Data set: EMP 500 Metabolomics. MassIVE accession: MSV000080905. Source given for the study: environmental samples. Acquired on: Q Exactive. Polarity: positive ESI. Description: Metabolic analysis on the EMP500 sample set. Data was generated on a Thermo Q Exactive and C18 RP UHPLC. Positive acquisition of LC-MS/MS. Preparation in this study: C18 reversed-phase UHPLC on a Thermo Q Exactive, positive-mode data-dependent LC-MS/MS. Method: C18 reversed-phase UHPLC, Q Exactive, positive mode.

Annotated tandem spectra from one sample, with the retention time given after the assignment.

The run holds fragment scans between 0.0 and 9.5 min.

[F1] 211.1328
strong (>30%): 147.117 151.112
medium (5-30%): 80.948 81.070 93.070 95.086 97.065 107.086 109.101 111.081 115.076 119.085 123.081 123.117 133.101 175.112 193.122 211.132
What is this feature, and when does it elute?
Level 3: related to the [M+H]+ ion of Methyl jasmonate, CCC=CCC1C(=O)CCC1CC(=O)OC, with -CH2 (-14.0157 Da). 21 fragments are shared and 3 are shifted. Ion C12H19O3+, neutral C12H18O3. Treat the relationship as a lead only. RT 2.10 min.
Peaks:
211.132 = C12H19O3+ precursor
193.122 = C12H17O2+ (loss of H2O)
175.112 = C12H15O+ (loss of 2 H2O)
151.112 = C10H15O+ (loss of C2H4O2)
147.117 = C11H15+ (loss of CH2O2 + H2O)
133.101 = C10H13+ (loss of C2H6O3)
123.117 = C9H15+ (loss of C3H4O3)
123.081 = C8H11O+ (loss of C4H8O2)
119.085 = C9H11+ (loss of C3H8O3)
111.081 = C7H11O+ (loss of C5H8O2)
109.101 = C8H13+ (loss of C4H6O3)
107.086 = C8H11+ (loss of C4H8O3)
97.065 = C6H9O+ (loss of C6H10O2)
95.086 = C7H11+ (loss of C5H8O3)
93.070 = C7H9+ (loss of C5H10O3)
81.070 = C6H9+ (loss of C6H10O3)

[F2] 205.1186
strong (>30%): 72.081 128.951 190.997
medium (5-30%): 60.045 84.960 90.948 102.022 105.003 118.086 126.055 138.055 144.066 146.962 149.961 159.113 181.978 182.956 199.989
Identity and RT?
C8H17N2O4+; most likely C8H16N2O4 as [M+H]+. No structure assigned. RT 0.33 min.
Peaks:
159.113 = C7H15N2O2+ (loss of CH2O2)
144.066 = C6H10NO3+ (loss of C2H7NO)
138.055 = C7H8NO2+ (loss of CH9NO2)
126.055 = C6H8NO2+ (loss of C2H9NO2)
118.086 = C5H12NO2+ (loss of C3H5NO2)
72.081 = C4H10N+ (loss of C4H7NO4)
60.045 = C2H6NO+ (loss of C6H11NO3)

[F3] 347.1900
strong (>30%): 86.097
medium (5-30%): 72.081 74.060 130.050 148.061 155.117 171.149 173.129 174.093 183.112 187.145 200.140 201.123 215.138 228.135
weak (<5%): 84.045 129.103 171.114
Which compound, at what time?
C14H27N4O6+; most likely C14H26N4O6 as [M+H]+. No structure assigned. RT 0.48 min.
Peaks:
228.135 = C10H18N3O3+ (loss of C4H9NO3)
215.138 = C10H19N2O3+ (loss of C4H8N2O3)
201.123 = C9H17N2O3+ (loss of C5H10N2O3)
200.140 = C9H18N3O2+ (loss of C5H9NO4)
187.145 = C9H19N2O2+ (loss of C5H8N2O4)
183.112 = C9H15N2O2+ (loss of C5H12N2O4)
173.129 = C8H17N2O2+ (loss of C6H10N2O4)
171.149 = C9H19N2O+ (loss of C5H8N2O5)
171.114 = C8H15N2O2+ (loss of C6H12N2O4)
148.061 = C5H10NO4+ (loss of C9H17N3O2)
130.050 = C5H8NO3+
129.103 = C6H13N2O+
86.097 = C5H12N+
84.045 = C4H6NO+
74.060 = C3H8NO+
72.081 = C4H10N+

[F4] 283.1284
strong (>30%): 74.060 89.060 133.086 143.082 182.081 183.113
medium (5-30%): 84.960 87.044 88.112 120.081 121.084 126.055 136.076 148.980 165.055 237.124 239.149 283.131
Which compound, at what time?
C13H19N2O5+; most likely C13H18N2O5 as [M+H]+. No structure assigned. Class: Carboxylic acids and derivatives. RT 0.49 min.
Peaks:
283.131 = C13H19N2O5+ precursor
237.124 = C12H17N2O3+ (loss of CH2O2)
183.113 = C9H15N2O2+ (loss of C4H4O3)
182.081 = C9H12NO3+ (loss of C4H7NO2)
165.055 = C9H9O3+ (loss of C4H10N2O2)
143.082 = C6H11N2O2+ (loss of C7H8O3)
136.076 = C8H10NO+ (loss of C5H9NO4)
133.086 = C6H13O3+ (loss of C7H6N2O2)
126.055 = C6H8NO2+ (loss of C7H11NO3)
120.081 = C8H10N+ (loss of C5H9NO5)
89.060 = C4H9O2+ (loss of C9H10N2O3)
88.112 = C5H14N+ (loss of C8H5NO5)
87.044 = C4H7O2+ (loss of C9H12N2O3)
74.060 = C3H8NO+
Structure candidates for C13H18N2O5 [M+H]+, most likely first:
Thr-Tyr, CC(O)C(N)C(=O)NC(Cc1ccc(O)cc1)C(=O)O 45%
none of these 55%

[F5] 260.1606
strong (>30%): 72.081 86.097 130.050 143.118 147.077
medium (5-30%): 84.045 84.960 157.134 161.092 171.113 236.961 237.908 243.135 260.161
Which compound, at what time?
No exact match. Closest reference: Leu-Glu, CC(C)CC(N)C(=O)NC(CCC(=O)O)C(=O)O ([M+H]+ 261.1445), shifted by -0.9840 (+HN -O). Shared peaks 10, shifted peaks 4. Ion C11H22N3O4+, neutral C11H21N3O4. The scaffold is a hypothesis. RT 0.37 min.
Peaks:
260.161 = C11H22N3O4+ precursor
243.135 = C11H19N2O4+ (loss of NH3)
171.113 = C8H15N2O2+ (loss of C3H7NO2)
161.092 = C6H13N2O3+ (loss of C5H9NO)
147.077 = C5H11N2O3+ (loss of C6H11NO)
143.118 = C7H15N2O+ (loss of C4H7NO3)
130.050 = C5H8NO3+ (loss of C6H14N2O)
86.097 = C5H12N+ (loss of C6H10N2O4)
84.045 = C4H6NO+ (loss of C7H16N2O3)
72.081 = C4H10N+ (loss of C7H12N2O4)
